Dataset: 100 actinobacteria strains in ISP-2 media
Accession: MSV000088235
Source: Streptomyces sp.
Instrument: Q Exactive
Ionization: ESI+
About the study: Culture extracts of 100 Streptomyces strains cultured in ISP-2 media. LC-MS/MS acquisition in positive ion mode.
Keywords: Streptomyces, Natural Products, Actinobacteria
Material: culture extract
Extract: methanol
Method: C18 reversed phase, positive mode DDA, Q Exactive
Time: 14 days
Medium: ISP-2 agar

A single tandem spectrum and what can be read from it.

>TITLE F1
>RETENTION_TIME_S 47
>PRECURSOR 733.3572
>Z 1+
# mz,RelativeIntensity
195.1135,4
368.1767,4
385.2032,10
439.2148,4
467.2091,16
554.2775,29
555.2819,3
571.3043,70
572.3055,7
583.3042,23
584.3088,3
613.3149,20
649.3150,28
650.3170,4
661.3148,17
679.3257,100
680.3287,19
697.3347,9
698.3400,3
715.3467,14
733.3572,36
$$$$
Best formula C41H47F3N4O5 as [M+H]+; not identified further.
Annotated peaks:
554.2775 = C35H35F3N3+
571.3043 = C35H38F3N4+
679.3257 = C41H42F3N4O2+ (loss of 3 H2O)
697.3347 = C41H44F3N4O3+ (loss of 2 H2O)
715.3467 = C41H46F3N4O4+ (loss of H2O)
733.3572 = C41H48F3N4O5+ (precursor)
